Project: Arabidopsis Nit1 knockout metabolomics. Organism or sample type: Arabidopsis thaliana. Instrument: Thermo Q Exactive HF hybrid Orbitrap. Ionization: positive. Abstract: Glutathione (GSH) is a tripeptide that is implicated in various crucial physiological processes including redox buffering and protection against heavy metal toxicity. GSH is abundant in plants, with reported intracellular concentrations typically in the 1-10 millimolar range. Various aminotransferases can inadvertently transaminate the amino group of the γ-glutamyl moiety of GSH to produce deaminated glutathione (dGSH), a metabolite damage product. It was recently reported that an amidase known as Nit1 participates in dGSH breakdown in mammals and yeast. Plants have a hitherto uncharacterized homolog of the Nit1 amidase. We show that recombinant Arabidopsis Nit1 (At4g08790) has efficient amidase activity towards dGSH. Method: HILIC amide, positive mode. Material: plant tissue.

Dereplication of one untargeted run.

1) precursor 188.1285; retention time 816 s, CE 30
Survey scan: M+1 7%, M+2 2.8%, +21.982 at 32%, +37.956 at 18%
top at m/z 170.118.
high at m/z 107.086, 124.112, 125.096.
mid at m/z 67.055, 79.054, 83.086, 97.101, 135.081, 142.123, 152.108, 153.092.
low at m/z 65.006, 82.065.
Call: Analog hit: Azelaic acid | O=C(O)CCCCCCCC(=O)O | [M+H]+ | delta -0.9840 | +HN -O. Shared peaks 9, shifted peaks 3. That gives C9H17NO3 ([M+H]+). The scaffold is a hypothesis.
Fragment ions: 67.055: C5H7+; 79.054: C6H7+; 82.065: C5H8N+; 83.086: C6H11+; 97.101: C7H13+; 107.086: C8H11+; 124.112: C8H14N+; 125.096: C8H13O+; 135.081: C9H11O+; 142.123: C8H16NO+; 152.108: C9H14NO+; 153.092: C9H13O2+; 170.118: C9H16NO2+

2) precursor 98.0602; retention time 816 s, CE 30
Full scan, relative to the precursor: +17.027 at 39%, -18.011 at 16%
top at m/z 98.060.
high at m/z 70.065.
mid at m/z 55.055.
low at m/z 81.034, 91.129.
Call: Composition C5H8NO+; not identified further. May be an in-source fragment. (p = 1.00).
Fragment ions: 55.055: C4H7+; 70.065: C4H8N+; 81.034: C5H5O+; 98.060: C5H8NO+ precursor

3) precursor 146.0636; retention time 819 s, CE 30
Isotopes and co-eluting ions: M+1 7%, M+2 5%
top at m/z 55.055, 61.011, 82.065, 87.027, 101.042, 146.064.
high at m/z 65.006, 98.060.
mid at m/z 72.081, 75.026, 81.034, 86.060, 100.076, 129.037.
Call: Composition C6H12NOS+; not identified further. Class: Sulfoxides. (p = 1.00).
Fragment ions: 55.055: C4H7+; 61.011: C2H5S+; 65.006: CH5OS+; 72.081: C4H10N+; 75.026: C3H7S+; 81.034: C5H5O+; 82.065: C5H8N+; 86.060: C4H8NO+; 87.027: C4H7S+; 98.060: C5H8NO+; 100.076: C5H10NO+; 101.042: C5H9S+; 129.037: C6H9OS+; 146.064: C6H12NOS+ precursor

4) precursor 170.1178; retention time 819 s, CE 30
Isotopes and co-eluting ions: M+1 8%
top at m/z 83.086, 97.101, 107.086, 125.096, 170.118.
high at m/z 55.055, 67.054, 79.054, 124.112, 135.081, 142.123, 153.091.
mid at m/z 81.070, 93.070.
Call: Composition C9H16NO2+; not identified further. (p = 1.00).
Fragment ions: 55.055: C4H7+; 67.054: C5H7+; 79.054: C6H7+; 81.070: C6H9+; 83.086: C6H11+; 93.070: C7H9+; 97.101: C7H13+; 107.086: C8H11+; 124.112: C8H14N+; 125.096: C8H13O+; 135.081: C9H11O+; 142.123: C8H16NO+; 153.091: C9H13O2+; 170.118: C9H16NO2+ precursor

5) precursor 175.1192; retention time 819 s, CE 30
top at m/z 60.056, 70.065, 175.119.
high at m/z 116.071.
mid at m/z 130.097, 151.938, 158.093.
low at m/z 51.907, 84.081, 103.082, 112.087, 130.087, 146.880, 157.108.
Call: Neutral formula C6H14N4O2 ([M+H]+); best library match Arginine, SMILES NC(N)=NCCCC(N)C(=O)O.
Fragment ions: 70.065: C4H8N+; 112.087: C5H10N3+; 116.071: C5H10NO2+; 130.097: C5H12N3O+; 157.108: C6H13N4O+; 158.093: C6H12N3O2+; 175.119: C6H15N4O2+ precursor

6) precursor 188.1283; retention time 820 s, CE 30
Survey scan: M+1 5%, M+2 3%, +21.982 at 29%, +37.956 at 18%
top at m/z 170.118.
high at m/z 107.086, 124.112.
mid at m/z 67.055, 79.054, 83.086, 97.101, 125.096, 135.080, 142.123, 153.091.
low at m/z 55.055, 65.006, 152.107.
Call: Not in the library, but it fragments like Azelaic acid (O=C(O)CCCCCCCC(=O)O) offset by -0.9840 = +HN -O. (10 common, 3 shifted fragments) Likely C9H17NO3, observed as [M+H]+. The formula is firmer than the structure.
Fragment ions: 55.055: C4H7+; 67.055: C5H7+; 79.054: C6H7+; 83.086: C6H11+; 97.101: C7H13+; 107.086: C8H11+; 124.112: C8H14N+; 125.096: C8H13O+; 135.080: C9H11O+; 142.123: C8H16NO+; 152.107: C9H14NO+; 153.091: C9H13O2+; 170.118: C9H16NO2+

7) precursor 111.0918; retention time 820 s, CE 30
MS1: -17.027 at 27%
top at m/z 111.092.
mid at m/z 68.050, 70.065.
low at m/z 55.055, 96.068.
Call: Composition C6H11N2+; not identified further. (p = 1.00).
Fragment ions: 55.055: C4H7+; 68.050: C4H6N+; 70.065: C4H8N+; 111.092: C6H11N2+ precursor

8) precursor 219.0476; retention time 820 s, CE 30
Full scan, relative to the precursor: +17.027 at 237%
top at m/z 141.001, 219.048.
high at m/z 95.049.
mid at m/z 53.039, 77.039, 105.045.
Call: Diphenylsulfone, C12H10O2S, [M+H]+, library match (level 2). SMILES c1ccc(S(=O)(=O)c2ccccc2)cc1.
Fragment ions: 53.039: C4H5+; 77.039: C6H5+ phenyl; 95.049: C6H7O+; 141.001: C6H5O2S+; 219.048: C12H11O2S+ precursor

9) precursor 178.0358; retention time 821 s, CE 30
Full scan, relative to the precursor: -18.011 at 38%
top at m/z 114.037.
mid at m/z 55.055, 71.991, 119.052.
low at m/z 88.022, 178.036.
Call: sulforaphane, C[S+]([O-])CCCCN=C=S or a close isomer (C6H11NOS2, [M+H]+). Class: Sulfoxides. (p = 0.96).
Possible structures for C6H11NOS2 [M+H]+ (probability): sulforaphane, C[S+]([O-])CCCCN=C=S: 0.47; other: 0.53
Fragment ions: 55.055: C4H7+; 71.991: C2H2NS+; 114.037: C5H8NS+; 119.052: C5H11OS+; 178.036: C6H12NOS2+ precursor

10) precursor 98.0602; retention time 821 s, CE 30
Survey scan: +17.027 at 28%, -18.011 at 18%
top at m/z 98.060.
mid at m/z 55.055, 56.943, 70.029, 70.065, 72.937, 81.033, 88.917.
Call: Composition C5H8NO+; not identified further. May be an in-source fragment. (p = 1.00).
Fragment ions: 55.055: C4H7+; 70.029: C3H4NO+; 70.065: C4H8N+; 81.033: C5H5O+; 98.060: C5H8NO+ precursor

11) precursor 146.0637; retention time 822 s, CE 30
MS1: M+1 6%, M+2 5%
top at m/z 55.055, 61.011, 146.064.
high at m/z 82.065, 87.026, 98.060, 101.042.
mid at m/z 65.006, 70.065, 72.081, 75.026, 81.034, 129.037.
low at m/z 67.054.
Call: Composition C6H12NOS+; not identified further. Class: Sulfoxides. (p = 1.00).
Fragment ions: 55.055: C4H7+; 61.011: C2H5S+; 65.006: CH5OS+; 67.054: C5H7+; 70.065: C4H8N+; 72.081: C4H10N+; 75.026: C3H7S+; 81.034: C5H5O+; 82.065: C5H8N+; 87.026: C4H7S+; 98.060: C5H8NO+; 101.042: C5H9S+; 129.037: C6H9OS+; 146.064: C6H12NOS+ precursor

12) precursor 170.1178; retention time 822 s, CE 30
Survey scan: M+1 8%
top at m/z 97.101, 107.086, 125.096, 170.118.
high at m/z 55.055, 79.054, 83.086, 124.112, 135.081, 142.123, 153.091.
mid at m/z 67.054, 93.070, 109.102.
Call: Composition C9H16NO2+; not identified further. (p = 1.00).
Fragment ions: 55.055: C4H7+; 67.054: C5H7+; 79.054: C6H7+; 83.086: C6H11+; 93.070: C7H9+; 97.101: C7H13+; 107.086: C8H11+; 109.102: C8H13+; 124.112: C8H14N+; 125.096: C8H13O+; 135.081: C9H11O+; 142.123: C8H16NO+; 153.091: C9H13O2+; 170.118: C9H16NO2+ precursor

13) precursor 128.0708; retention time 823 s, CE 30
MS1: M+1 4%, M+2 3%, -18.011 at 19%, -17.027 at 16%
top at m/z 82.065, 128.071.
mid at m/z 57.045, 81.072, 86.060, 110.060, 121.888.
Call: Composition C6H10NO2+; not identified further. (p = 1.00).
Fragment ions: 82.065: C5H8N+; 86.060: C4H8NO+; 110.060: C6H8NO+; 128.071: C6H10NO2+ precursor

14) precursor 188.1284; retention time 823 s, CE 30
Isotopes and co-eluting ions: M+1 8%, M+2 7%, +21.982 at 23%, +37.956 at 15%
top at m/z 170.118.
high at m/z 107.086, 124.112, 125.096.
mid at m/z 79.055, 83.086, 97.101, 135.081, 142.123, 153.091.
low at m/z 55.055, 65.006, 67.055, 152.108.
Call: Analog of Azelaic acid (O=C(O)CCCCCCCC(=O)O); mass difference -0.9840, +HN -O. 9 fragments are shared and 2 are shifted. Formula C9H17NO3, [M+H]+. The scaffold is a hypothesis.
Fragment ions: 55.055: C4H7+; 67.055: C5H7+; 79.055: C6H7+; 83.086: C6H11+; 97.101: C7H13+; 107.086: C8H11+; 124.112: C8H14N+; 125.096: C8H13O+; 135.081: C9H11O+; 142.123: C8H16NO+; 152.108: C9H14NO+; 153.091: C9H13O2+; 170.118: C9H16NO2+

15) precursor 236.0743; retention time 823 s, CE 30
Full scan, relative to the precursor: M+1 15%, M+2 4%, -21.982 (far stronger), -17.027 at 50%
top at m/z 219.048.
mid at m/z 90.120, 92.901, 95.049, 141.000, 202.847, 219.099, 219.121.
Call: Diphenylsulfone, O=S(=O)(c1ccccc1)c1ccccc1; C12H10O2S, [M+NH4]+. No standard was run. Class: Benzene and substituted derivatives. (p = 0.92).
Possible structures for C12H10O2S [M+NH4]+ (probability): Diphenylsulfone, O=S(=O)(c1ccccc1)c1ccccc1: 0.92; other: 0.08
Fragment ions: 95.049: C6H7O+; 141.000: C6H5O2S+; 219.048: C12H11O2S+

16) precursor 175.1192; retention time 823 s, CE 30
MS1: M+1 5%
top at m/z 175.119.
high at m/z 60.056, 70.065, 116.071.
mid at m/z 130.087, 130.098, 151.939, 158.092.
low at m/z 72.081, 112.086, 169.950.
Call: Level 2: Arginine | C6H14N4O2 | [M+H]+ | NC(N)=NCCCC(N)C(=O)O.
Fragment ions: 70.065: C4H8N+; 72.081: C4H10N+; 112.086: C5H10N3+; 116.071: C5H10NO2+; 130.098: C5H12N3O+; 158.092: C6H12N3O2+; 175.119: C6H15N4O2+ precursor

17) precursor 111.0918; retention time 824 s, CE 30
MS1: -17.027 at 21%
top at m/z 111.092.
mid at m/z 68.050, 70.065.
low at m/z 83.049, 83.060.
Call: Composition C6H11N2+; not identified further. (p = 1.00).
Fragment ions: 68.050: C4H6N+; 70.065: C4H8N+; 83.060: C4H7N2+; 111.092: C6H11N2+ precursor

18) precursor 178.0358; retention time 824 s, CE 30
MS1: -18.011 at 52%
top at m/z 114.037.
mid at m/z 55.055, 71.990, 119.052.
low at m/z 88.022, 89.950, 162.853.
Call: sulforaphane, C[S+]([O-])CCCCN=C=S or a close isomer (C6H11NOS2, [M+H]+). Class: Sulfoxides. (p = 0.96).
Possible structures for C6H11NOS2 [M+H]+ (probability): sulforaphane, C[S+]([O-])CCCCN=C=S: 0.47; other: 0.53
Fragment ions: 55.055: C4H7+; 71.990: C2H2NS+; 114.037: C5H8NS+; 119.052: C5H11OS+

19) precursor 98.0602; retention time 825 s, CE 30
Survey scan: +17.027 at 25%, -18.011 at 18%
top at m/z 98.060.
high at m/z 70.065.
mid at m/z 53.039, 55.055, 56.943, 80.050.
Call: Composition C5H8NO+; not identified further. May be an in-source fragment. (p = 1.00).
Fragment ions: 53.039: C4H5+; 55.055: C4H7+; 70.065: C4H8N+; 80.050: C5H6N+; 98.060: C5H8NO+ precursor

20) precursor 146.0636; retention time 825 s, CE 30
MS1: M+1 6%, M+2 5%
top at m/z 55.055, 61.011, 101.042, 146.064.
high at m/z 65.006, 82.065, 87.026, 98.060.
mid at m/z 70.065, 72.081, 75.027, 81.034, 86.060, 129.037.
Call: Composition C6H12NOS+; not identified further. Class: Sulfoxides. (p = 1.00).
Fragment ions: 55.055: C4H7+; 61.011: C2H5S+; 65.006: CH5OS+; 70.065: C4H8N+; 72.081: C4H10N+; 75.027: C3H7S+; 81.034: C5H5O+; 82.065: C5H8N+; 86.060: C4H8NO+; 87.026: C4H7S+; 98.060: C5H8NO+; 101.042: C5H9S+; 129.037: C6H9OS+; 146.064: C6H12NOS+ precursor

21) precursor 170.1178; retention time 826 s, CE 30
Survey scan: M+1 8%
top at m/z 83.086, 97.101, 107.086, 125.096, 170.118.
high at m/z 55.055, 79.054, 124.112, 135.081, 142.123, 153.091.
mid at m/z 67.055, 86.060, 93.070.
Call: Composition C9H16NO2+; not identified further. (p = 1.00).
Fragment ions: 55.055: C4H7+; 67.055: C5H7+; 79.054: C6H7+; 83.086: C6H11+; 86.060: C4H8NO+; 93.070: C7H9+; 97.101: C7H13+; 107.086: C8H11+; 124.112: C8H14N+; 125.096: C8H13O+; 135.081: C9H11O+; 142.123: C8H16NO+; 153.091: C9H13O2+; 170.118: C9H16NO2+ precursor

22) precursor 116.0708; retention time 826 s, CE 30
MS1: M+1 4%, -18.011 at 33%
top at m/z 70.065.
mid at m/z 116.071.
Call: Composition C5H10NO2+; not identified further. Class: Carboxylic acids and derivatives. May be an in-source fragment. (p = 1.00).
Fragment ions: 70.065: C4H8N+; 116.071: C5H10NO2+ precursor

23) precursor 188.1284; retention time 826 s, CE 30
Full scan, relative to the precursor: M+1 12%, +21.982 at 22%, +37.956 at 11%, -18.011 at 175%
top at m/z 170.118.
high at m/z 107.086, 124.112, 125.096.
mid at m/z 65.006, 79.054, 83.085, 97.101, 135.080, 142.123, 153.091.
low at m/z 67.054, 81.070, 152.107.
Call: Level 3: related to the [M+H]+ ion of Azelaic acid, O=C(O)CCCCCCCC(=O)O, with +HN -O (-0.9840 Da). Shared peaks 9, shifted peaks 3. Ion C9H18NO3+, neutral C9H17NO3. The scaffold is a hypothesis.
Fragment ions: 67.054: C5H7+; 79.054: C6H7+; 81.070: C6H9+; 83.085: C6H11+; 97.101: C7H13+; 107.086: C8H11+; 124.112: C8H14N+; 125.096: C8H13O+; 135.080: C9H11O+; 142.123: C8H16NO+; 152.107: C9H14NO+; 153.091: C9H13O2+; 170.118: C9H16NO2+

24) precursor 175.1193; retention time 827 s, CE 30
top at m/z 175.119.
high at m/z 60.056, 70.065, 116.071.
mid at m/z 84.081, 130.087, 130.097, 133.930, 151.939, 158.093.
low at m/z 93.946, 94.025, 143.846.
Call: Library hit: Arginine; C6H14N4O2; [M+H]+; NC(N)=NCCCC(N)C(=O)O. Belongs to Organic acids and derivatives > Carboxylic acids and derivatives.
Fragment ions: 70.065: C4H8N+; 116.071: C5H10NO2+; 130.097: C5H12N3O+; 158.093: C6H12N3O2+; 175.119: C6H15N4O2+ precursor

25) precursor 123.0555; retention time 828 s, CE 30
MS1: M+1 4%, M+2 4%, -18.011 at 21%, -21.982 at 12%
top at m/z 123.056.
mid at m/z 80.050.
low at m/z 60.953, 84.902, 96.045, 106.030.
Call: Nicotinamide, NC(=O)c1cccnc1; C6H6N2O, [M+H]+. No standard was run. Class: Pyridines and derivatives. (p = 0.90).
Possible structures for C6H6N2O [M+H]+ (probability): Nicotinamide, NC(=O)c1cccnc1: 0.90; other: 0.10
Fragment ions: 80.050: C5H6N+; 96.045: C5H6NO+; 106.030: C6H4NO+; 123.056: C6H7N2O+ precursor

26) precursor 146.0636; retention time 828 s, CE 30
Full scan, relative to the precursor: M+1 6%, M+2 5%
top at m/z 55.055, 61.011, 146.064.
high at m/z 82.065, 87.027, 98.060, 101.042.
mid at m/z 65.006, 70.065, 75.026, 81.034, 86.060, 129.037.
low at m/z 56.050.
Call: Composition C6H12NOS+; not identified further. Class: Sulfoxides. (p = 1.00).
Fragment ions: 55.055: C4H7+; 56.050: C3H6N+; 61.011: C2H5S+; 65.006: CH5OS+; 70.065: C4H8N+; 75.026: C3H7S+; 81.034: C5H5O+; 82.065: C5H8N+; 86.060: C4H8NO+; 87.027: C4H7S+; 98.060: C5H8NO+; 101.042: C5H9S+; 129.037: C6H9OS+; 146.064: C6H12NOS+ precursor

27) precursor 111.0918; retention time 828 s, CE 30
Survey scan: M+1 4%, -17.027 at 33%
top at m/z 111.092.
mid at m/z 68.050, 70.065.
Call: Composition C6H11N2+; not identified further. (p = 1.00).
Fragment ions: 68.050: C4H6N+; 70.065: C4H8N+; 111.092: C6H11N2+ precursor

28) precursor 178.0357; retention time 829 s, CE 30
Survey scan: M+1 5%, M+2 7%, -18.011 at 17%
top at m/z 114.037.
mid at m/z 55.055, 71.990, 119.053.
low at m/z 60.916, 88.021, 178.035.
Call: sulforaphane, C[S+]([O-])CCCCN=C=S or a close isomer (C6H11NOS2, [M+H]+). Class: Sulfoxides. (p = 0.96).
Possible structures for C6H11NOS2 [M+H]+ (probability): sulforaphane, C[S+]([O-])CCCCN=C=S: 0.47; other: 0.53
Fragment ions: 55.055: C4H7+; 71.990: C2H2NS+; 114.037: C5H8NS+; 119.053: C5H11OS+; 178.035: C6H12NOS2+ precursor

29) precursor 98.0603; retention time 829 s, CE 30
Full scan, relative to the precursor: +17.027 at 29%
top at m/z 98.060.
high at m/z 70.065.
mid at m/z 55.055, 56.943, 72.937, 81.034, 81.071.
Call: Composition C5H8NO+; not identified further. May be an in-source fragment. (p = 1.00).
Fragment ions: 55.055: C4H7+; 70.065: C4H8N+; 81.034: C5H5O+; 98.060: C5H8NO+ precursor

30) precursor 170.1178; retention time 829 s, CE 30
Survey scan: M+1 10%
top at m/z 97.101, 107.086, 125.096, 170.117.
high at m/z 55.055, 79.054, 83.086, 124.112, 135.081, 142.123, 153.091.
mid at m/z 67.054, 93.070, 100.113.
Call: Composition C9H16NO2+; not identified further. (p = 1.00).
Fragment ions: 55.055: C4H7+; 67.054: C5H7+; 79.054: C6H7+; 83.086: C6H11+; 93.070: C7H9+; 97.101: C7H13+; 100.113: C6H14N+; 107.086: C8H11+; 124.112: C8H14N+; 125.096: C8H13O+; 135.081: C9H11O+; 142.123: C8H16NO+; 153.091: C9H13O2+; 170.117: C9H16NO2+ precursor
